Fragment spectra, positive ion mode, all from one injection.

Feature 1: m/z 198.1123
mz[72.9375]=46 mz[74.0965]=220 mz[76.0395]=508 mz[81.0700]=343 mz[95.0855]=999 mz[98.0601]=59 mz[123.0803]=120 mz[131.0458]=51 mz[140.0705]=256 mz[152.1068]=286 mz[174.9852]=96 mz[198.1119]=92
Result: Ion formula C10H16NO3+; adduct and structure open. Elutes at 102 s.

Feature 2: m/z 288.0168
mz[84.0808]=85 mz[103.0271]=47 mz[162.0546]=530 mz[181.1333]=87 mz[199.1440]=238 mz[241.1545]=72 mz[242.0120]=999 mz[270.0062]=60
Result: Ion C10H10NO7S+, likely [M+H]+ of C10H9NO7S; structure open. Elutes at 103 s.
Possible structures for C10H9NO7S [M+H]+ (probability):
- O=C(O)CC1C(=O)Nc2ccc(OS(=O)(=O)O)cc21 (in silico) (0.14)
- other (0.86)

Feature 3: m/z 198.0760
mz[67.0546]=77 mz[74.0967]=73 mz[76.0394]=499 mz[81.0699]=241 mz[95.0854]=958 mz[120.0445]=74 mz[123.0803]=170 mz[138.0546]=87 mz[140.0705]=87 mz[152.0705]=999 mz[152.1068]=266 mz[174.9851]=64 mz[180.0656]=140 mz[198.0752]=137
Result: Ion formula C9H12NO4+; adduct and structure open. Elutes at 108 s.

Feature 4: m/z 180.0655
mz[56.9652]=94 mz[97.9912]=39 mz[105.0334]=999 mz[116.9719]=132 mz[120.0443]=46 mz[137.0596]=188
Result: Ion formula C9H10NO3+; adduct and structure open. Elutes at 115 s.

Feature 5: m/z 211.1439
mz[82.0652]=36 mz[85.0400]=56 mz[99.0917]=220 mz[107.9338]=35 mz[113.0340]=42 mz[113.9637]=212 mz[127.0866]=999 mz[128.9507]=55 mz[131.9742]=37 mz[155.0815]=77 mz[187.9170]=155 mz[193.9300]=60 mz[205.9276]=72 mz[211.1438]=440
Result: Ion C11H19N2O2+, likely [M+H]+ of C11H18N2O2; structure open. Elutes at 118 s.
Possible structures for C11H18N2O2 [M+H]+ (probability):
- Cyclo(proline-leucine), CC(C)CC1NC(=O)C2CCCN2C1=O (0.10)
- other (0.90)

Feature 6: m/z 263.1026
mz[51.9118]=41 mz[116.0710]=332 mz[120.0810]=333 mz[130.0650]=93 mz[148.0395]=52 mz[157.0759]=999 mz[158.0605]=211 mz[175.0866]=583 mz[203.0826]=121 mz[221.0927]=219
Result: Ion C13H15N2O4+, likely [M+H]+ of C13H14N2O4; structure open. Elutes at 118 s.
Possible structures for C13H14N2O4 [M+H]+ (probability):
- CC(=O)N1C(C(=O)O)CC2(O)c3ccccc3NC12 (0.40)
- 2-acetamido-3-(2-oxo-1,3-dihydroindol-3-yl)propanoic acid, CC(=O)NC(CC1C(=O)Nc2ccccc21)C(=O)O (0.16)
- other (0.44)

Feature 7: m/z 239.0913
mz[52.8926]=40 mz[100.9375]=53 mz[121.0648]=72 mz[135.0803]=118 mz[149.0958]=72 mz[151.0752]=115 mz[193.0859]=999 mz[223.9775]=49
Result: Ion C12H15O5+, likely [M+H]+ of C12H14O5; structure open. Elutes at 118 s.

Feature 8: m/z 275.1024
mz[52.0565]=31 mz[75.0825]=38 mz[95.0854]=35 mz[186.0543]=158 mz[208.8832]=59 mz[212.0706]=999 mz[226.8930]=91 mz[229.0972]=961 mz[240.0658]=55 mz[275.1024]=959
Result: Ion C14H15N2O4+; neutral C14H14N2O4, RDBE 9; structure open. Elutes at 119 s.

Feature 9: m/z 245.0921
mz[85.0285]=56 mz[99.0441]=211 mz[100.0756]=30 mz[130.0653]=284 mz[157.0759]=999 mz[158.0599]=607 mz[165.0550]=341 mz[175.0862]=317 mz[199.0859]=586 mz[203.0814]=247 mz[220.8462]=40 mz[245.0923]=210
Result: Ion formula C13H13N2O3+; adduct and structure open. Elutes at 120 s.
Possible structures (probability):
- CC(=O)N1C(C(=O)O)CC2(O)c3ccccc3NC12 as [M+H-H2O]+ (0.30)
- 2-acetamido-3-(5-hydroxy-1H-indol-3-yl)propanoic acid, CC(=O)NC(Cc1c[nH]c2ccc(O)cc12)C(=O)O as [M+H-H2O]+ (0.07)
- 2-acetamido-3-(1H-indol-3-yl)prop-2-enoic acid, CC(=O)NC(=Cc1c[nH]c2ccccc12)C(=O)O as [M+H]+ (0.05)
- 2-acetamido-3-(1-hydroxyindol-3-yl)propanoic acid, CC(=O)NC(Cc1cn(O)c2ccccc12)C(=O)O as [M+H-H2O]+ (0.04)
- other (0.54)

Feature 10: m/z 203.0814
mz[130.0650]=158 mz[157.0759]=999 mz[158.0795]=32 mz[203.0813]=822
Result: Ion formula C11H11N2O2+; adduct and structure open. Elutes at 121 s.

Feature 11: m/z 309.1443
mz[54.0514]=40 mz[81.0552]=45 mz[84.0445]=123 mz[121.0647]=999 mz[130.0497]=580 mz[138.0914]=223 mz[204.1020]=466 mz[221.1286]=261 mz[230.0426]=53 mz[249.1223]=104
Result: Ion C15H21N2O5+, likely [M+H]+ of C15H20N2O5; structure open. Elutes at 121 s.
Possible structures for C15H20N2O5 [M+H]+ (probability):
- CC(=O)NC(CCC(=O)NCCc1ccc(O)cc1)C(=O)O (in silico) (0.15)
- CC(=O)NC(CCC(=O)O)C(=O)NCCc1ccc(O)cc1 (0.09)
- other (0.76)

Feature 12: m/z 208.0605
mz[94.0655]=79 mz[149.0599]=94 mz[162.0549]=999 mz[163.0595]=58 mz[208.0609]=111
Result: Ion C10H10NO4+, likely [M+H]+ of C10H9NO4; structure open. Elutes at 122 s.

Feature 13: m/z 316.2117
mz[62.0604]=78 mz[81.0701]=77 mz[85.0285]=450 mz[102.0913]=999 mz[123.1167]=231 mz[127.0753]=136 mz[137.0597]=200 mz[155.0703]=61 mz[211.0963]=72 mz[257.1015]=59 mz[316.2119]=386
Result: Level 3: CAR 9:1;O | C16H29NO5 | [M+H]+. The places of the oxygens and of any double bond are not determined. Elutes at 122 s.

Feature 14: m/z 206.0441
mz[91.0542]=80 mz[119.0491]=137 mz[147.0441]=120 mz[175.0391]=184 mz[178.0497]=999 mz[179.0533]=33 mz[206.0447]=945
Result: Ion C10H8NO4+, likely [M+H]+ of C10H7NO4; structure open. Likely class: Quinolines and derivatives. Elutes at 125 s.
Possible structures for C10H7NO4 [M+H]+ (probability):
- xanthurenic acid, O=C(O)c1cc(O)c2cccc(O)c2n1 (0.30)
- (8-hydroxy-4-oxo-1H-quinolin-2-yl) formate, O=COc1cc(=O)c2cccc(O)c2[nH]1 (0.05)
- 6-hydroxykynurenic acid, O=C(O)c1cc(=O)c2cc(O)ccc2[nH]1 (0.05)
- other (0.60)

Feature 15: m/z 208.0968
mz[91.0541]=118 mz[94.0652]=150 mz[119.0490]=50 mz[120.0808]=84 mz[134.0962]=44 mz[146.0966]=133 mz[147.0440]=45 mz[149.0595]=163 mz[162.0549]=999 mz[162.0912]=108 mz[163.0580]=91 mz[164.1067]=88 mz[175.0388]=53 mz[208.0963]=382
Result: Ion C11H14NO3+, likely [M+H]+ of C11H13NO3; structure open. Elutes at 125 s.
Possible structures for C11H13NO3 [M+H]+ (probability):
- N-acetylphenylalanine, CC(=O)NC(Cc1ccccc1)C(=O)O (0.44)
- ethyl 4-acetamidobenzoate, CCOC(=O)c1ccc(NC(C)=O)cc1 (0.06)
- O=C(O)C1=C2CCCCC2C2CC(=O)N12 (0.03)
- other (0.47)

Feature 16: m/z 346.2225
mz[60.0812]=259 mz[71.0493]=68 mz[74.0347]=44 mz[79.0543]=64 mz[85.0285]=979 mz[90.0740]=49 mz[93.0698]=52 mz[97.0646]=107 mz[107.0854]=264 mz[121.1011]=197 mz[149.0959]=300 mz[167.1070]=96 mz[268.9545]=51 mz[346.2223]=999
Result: Level 3: CAR 10:1;O2 | C17H31NO6 | [M+H]+. Elutes at 126 s.

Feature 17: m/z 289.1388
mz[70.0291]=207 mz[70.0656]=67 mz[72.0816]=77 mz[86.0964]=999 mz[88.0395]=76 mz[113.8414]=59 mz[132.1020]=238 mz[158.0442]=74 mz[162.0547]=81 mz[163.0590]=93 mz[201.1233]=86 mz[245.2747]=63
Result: Ion C12H21N2O6+, likely [M+H]+ of C12H20N2O6; structure open. Elutes at 126 s.

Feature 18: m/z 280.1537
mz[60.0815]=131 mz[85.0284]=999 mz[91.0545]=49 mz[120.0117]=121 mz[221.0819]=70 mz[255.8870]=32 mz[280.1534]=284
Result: Ion formula C15H22NO4+; adduct and structure open. Elutes at 133 s.

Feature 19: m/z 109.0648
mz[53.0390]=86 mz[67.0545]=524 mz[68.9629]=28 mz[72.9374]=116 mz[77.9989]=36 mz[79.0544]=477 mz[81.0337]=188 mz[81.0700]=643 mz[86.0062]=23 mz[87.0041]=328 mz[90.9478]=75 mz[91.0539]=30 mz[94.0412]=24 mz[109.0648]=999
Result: Ion C7H9O+, likely [M+H]+ of C7H8O; structure open. Elutes at 134 s.
Possible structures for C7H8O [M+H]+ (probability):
- 2-Allylfuran, C=CCc1ccco1 (0.06)
- 3-prop-2-enylfuran, C=CCc1ccoc1 (0.04)
- other (0.90)

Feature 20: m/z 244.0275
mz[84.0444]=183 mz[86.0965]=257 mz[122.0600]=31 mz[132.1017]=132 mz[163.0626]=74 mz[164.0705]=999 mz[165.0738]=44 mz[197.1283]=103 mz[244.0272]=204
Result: Ion C9H10NO5S+, likely [M+H]+ of C9H9NO5S; structure open. Likely class: Organic sulfuric acids and derivatives. Elutes at 137 s.
Possible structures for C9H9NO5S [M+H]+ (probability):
- O=C1CCc2cc(OS(=O)(=O)O)ccc2N1 (in silico) (0.16)
- other (0.84)

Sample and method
Source: Mus musculus
Acquired on: Q Exactive
Sex: female
Extract: methanol-water (1:1)
Method: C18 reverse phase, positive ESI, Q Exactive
Data set: ABX 3D Mouse Plates 17-21
